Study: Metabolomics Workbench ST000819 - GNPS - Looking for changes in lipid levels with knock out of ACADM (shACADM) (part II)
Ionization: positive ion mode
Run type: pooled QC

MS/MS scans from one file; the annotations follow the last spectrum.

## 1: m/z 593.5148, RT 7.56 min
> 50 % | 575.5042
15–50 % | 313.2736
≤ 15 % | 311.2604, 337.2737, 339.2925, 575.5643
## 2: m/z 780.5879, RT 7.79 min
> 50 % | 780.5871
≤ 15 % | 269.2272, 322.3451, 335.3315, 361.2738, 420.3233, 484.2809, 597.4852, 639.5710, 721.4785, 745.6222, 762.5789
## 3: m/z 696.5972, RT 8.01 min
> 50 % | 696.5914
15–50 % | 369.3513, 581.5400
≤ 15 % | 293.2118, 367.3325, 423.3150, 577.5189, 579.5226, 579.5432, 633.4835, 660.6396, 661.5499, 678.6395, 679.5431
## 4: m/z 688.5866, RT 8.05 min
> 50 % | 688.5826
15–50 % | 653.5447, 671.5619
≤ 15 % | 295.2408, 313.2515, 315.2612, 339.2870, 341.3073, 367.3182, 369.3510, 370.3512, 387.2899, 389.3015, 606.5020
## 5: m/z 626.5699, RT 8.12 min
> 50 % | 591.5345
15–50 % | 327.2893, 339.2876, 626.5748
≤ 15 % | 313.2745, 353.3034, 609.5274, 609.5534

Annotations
1 (593.5148): C37H69O5+; most likely C37H68O5 as [M+H]+. No structure assigned. Likely class: Glycerolipids.
Peak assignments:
  313.2736: C19H37O3+
  337.2737: C21H37O3+
  575.5042: C37H67O4+ loss of H2O
2 (780.5879): C45H83NO7P+; most likely C45H82NO7P as [M+H]+. No structure assigned.
Peak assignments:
  269.2272: C20H29+
  361.2738: C23H37O3+
  420.3233: C22H47NO4P+
  484.2809: C25H43NO6P+
  639.5710: C43H75O3+
  762.5789: C45H81NO6P+ loss of H2O
  780.5871: precursor
3 (696.5972): The ion is C45H78NO4+.
Peak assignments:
  293.2118: C18H29O3+
  369.3513: C27H45+
  577.5189: C37H69O4+
  696.5914: precursor
4 (688.5866): Ion C41H79NNaO5+; neutral C41H79NO5, RDBE 3; structure open.
Peak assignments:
  339.2870: C19H40NaO3+
  367.3182: C21H44NaO3+
  389.3015: C23H42NaO3+
  671.5619: C41H76NaO5+ loss of NH3
  688.5826: precursor
5 (626.5699): C38H76NO5+; most likely C38H72O5 as [M+NH4]+. No structure assigned.
Peak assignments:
  327.2893: C20H39O3+
  339.2876: C21H39O3+
  591.5345: C38H71O4+ loss of H2O + NH3
  626.5748: precursor
